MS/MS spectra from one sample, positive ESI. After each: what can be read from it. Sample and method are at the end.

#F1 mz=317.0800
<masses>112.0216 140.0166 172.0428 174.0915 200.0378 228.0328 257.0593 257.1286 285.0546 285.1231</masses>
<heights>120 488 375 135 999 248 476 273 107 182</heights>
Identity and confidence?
Fragment formulas: 200.0378 C8H10NO3S+, 140.0166 C6H6NOS+. C12H17N2O6S+; most likely C12H16N2O6S as [M+H]+. No structure assigned. Likely class: Carboxylic acids and derivatives. Elutes at 4.4 min.
Chance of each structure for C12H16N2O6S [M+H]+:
COC(=O)CNC(=O)C1CSC2(C(=O)OC)CCC(=O)N12 (in silico) 0.11
other 0.89

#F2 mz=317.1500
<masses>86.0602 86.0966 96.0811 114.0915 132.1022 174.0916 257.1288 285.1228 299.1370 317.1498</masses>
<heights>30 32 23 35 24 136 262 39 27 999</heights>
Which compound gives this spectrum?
Assigned ions: 285.1228 C16H17N2O3+, 257.1288 C15H17N2O2+, 174.0916 C11H12NO+, 114.0915 C6H12NO+. Ion formula C17H21N2O4+; adduct and structure open. Elutes at 4.2 min.

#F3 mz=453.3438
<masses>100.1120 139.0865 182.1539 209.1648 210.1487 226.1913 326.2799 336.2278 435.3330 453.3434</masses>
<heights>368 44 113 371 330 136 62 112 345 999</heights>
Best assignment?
Peaks explained: 209.1648 C12H21N2O+, 100.1120 C6H14N+. Ion formula C24H45N4O4+; adduct and structure open. Likely class: Lactams. Elutes at 4.6 min.

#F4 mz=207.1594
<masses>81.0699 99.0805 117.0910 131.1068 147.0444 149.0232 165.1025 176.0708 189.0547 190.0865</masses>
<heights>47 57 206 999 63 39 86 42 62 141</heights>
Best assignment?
Assigned ions: 131.1068 C7H15O2+, 117.0910 C6H13O2+. C10H23O4+; most likely C10H22O4 as [M+H]+. No structure assigned. Likely class: Organooxygen compounds. Elutes at 4.5 min.

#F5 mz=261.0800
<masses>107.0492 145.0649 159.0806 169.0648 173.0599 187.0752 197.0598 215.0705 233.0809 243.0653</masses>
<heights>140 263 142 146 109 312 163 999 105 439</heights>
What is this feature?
Not annotated. Elutes at 4.2 min.

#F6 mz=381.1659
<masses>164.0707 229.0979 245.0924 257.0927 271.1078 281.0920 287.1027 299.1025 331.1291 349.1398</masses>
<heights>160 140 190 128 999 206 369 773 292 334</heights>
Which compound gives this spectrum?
Main product ions: 349.1398 C17H21N2O6+, 331.1291 C17H19N2O5+, 299.1025 C16H15N2O4+, 287.1027 C15H15N2O4+, 281.0920 C16H13N2O3+, 271.1078 C15H15N2O3+. C18H25N2O7+; most likely C18H24N2O7 as [M+H]+. No structure assigned. Elutes at 4.4 min.

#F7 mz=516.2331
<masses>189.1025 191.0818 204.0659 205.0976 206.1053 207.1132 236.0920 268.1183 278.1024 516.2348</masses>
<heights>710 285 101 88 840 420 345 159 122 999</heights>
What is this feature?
Unassigned. Elutes at 4.4 min.

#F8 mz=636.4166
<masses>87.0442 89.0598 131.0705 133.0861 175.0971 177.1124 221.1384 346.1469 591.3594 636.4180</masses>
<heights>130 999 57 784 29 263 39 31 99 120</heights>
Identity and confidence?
Assigned ions: 133.0861 C6H13O3+, 89.0598 C4H9O2+. C28H62NO14+; most likely C28H58O14 as [M+NH4]+. No structure assigned. Likely class: Organooxygen compounds. Elutes at 4.6 min.
Chance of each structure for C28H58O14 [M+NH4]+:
CCOCCOCCOCCOCCOCCOCCOCCOCCOCCOCCOCCOCCOCCO 0.19
OCCOCCOCCOCCOCCOCCOCCCCOCCOCCOCCOCCOCCOCCO (in silico) 0.13
other 0.68

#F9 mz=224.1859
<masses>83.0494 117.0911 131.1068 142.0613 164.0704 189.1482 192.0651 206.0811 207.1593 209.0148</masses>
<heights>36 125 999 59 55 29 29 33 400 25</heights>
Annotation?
Assigned ions: 207.1593 C10H23O4+, 131.1068 C7H15O2+, 117.0911 C6H13O2+. C10H26NO4+; most likely C10H22O4 as [M+NH4]+. No structure assigned. Likely class: Organooxygen compounds. Elutes at 4.6 min.
Chance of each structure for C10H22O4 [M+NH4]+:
COCC(C)OCC(C)OCC(C)O 0.08
3-[3-(3-methoxypropoxy)propoxy]propan-1-ol, COCCCOCCCOCCCO 0.07
1-[1-(2-methoxypropoxy)propan-2-yloxy]propan-2-ol, COC(C)COCC(C)OCC(C)O 0.07
1-[2-(2-methoxypropoxy)propoxy]propan-2-ol, COC(C)COC(C)COCC(C)O 0.03
other 0.75

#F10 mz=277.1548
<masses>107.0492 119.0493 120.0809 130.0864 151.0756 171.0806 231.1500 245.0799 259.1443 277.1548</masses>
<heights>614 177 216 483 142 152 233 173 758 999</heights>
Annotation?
Fragments: 259.1443 C15H19N2O2+, 107.0492 C7H7O+. Ion formula C15H21N2O3+; adduct and structure open. Elutes at 4.5 min.

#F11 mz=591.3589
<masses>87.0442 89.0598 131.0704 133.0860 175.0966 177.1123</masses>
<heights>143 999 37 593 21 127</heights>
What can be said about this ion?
Assigned ions: 177.1123 C8H17O4+, 175.0966 C8H15O4+, 133.0860 C6H13O3+, 131.0704 C6H11O3+, 89.0598 C4H9O2+, 87.0442 C4H7O2+. C26H54O14, seen as [M+H]+. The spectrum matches HO-PEG13-OH, OCCOCCOCCOCCOCCOCCOCCOCCOCCOCCOCCOCCOCCO (MSI level 2). Elutes at 4.6 min.

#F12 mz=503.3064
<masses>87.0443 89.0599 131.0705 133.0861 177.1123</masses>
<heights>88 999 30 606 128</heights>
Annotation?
Main product ions: 177.1123 C8H17O4+, 133.0861 C6H13O3+, 89.0599 C4H9O2+. Level 2: undecaethylene glycol | C22H46O12 | [M+H]+ | OCCOCCOCCOCCOCCOCCOCCOCCOCCOCCOCCO. (Organic oxygen compounds / Organooxygen compounds). Elutes at 4.3 min.

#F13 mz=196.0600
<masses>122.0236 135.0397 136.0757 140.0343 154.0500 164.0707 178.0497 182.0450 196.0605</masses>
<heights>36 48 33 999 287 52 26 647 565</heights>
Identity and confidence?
Fragments: 182.0450 C8H8NO4+, 154.0500 C7H8NO3+, 140.0343 C6H6NO3+. C9H10NO4+; most likely C9H9NO4 as [M+H]+. No structure assigned. Likely class: Pyridines and derivatives. Elutes at 4.6 min.
Chance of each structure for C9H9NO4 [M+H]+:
COC(=O)c1cccc(C(=O)OC)n1 0.20
other 0.80

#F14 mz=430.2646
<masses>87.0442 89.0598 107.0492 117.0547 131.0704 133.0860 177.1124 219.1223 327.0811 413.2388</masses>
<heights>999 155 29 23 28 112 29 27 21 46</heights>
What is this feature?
Peaks explained: 133.0860 C6H13O3+, 89.0598 C4H9O2+, 87.0442 C4H7O2+. C18H40NO10+; most likely C18H36O10 as [M+NH4]+. No structure assigned. Elutes at 4.6 min.
Chance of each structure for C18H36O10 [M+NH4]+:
CC(=O)OCCOCCOCCOCCOCCOCCOCCOCCO (in silico) 0.19
OCCOCCOCCOC=COCCOCCOCCOCCOCCO 0.04
other 0.77

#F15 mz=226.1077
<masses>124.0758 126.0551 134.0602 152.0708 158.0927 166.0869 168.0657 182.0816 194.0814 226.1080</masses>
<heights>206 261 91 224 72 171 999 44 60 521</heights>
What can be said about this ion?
Fragments: 168.0657 C8H10NO3+, 152.0708 C8H10NO2+, 126.0551 C6H8NO2+. Ion formula C11H16NO4+; adduct and structure open. Elutes at 4.5 min.

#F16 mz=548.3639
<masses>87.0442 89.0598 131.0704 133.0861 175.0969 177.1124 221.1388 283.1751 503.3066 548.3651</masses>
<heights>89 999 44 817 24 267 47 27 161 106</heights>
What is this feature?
Main product ions: 503.3066 C22H47O12+, 221.1388 C10H21O5+, 177.1124 C8H17O4+, 133.0861 C6H13O3+, 89.0598 C4H9O2+, 87.0442 C4H7O2+. C24H54NO12+; most likely C24H50O12 as [M+NH4]+. No structure assigned. Likely class: Organooxygen compounds. Elutes at 4.2 min.
Chance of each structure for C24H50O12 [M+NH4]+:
CCOCCOCCOCCOCCOCCOCCOCCOCCOCCOCCOCCO (in silico) 0.13
other 0.87

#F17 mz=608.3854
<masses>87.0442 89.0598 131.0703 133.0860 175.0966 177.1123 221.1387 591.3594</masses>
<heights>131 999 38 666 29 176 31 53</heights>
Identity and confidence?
Peaks explained: 177.1123 C8H17O4+, 133.0860 C6H13O3+, 89.0598 C4H9O2+, 87.0442 C4H7O2+. Tentative: HO-PEG13-OH (C26H54O14, [M+NH4]+), OCCOCCOCCOCCOCCOCCOCCOCCOCCOCCOCCOCCOCCO, or a close isomer. Elutes at 4.6 min.

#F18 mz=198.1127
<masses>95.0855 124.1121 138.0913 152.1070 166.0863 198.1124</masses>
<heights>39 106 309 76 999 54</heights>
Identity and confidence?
Main product ions: 166.0863 C9H12NO2+, 138.0913 C8H12NO+. Ion formula C10H16NO3+; adduct and structure open. Elutes at 4.4 min.

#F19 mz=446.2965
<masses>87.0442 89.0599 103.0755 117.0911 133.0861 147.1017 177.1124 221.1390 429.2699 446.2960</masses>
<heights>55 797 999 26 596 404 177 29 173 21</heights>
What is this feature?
Main product ions: 147.1017 C7H15O3+, 133.0861 C6H13O3+, 103.0755 C5H11O2+, 89.0599 C4H9O2+. C19H44NO10+; most likely C19H40O10 as [M+NH4]+. No structure assigned. Likely class: Organooxygen compounds. Elutes at 4.4 min.
Chance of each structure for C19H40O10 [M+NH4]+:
nonaethylene glycol monomethyl ether, COCCOCCOCCOCCOCCOCCOCCOCCOCCO 0.50
other 0.50

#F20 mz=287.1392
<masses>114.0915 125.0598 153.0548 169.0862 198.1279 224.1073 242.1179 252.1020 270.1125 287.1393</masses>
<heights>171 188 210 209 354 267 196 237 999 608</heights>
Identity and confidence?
Peaks explained: 270.1125 C16H16NO3+, 224.1073 C15H14NO+, 198.1279 C14H16N+. Ion formula C16H19N2O3+; adduct and structure open. Elutes at 4.2 min.

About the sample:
Source given for the study: environmental samples
MS platform: Q Exactive
Sample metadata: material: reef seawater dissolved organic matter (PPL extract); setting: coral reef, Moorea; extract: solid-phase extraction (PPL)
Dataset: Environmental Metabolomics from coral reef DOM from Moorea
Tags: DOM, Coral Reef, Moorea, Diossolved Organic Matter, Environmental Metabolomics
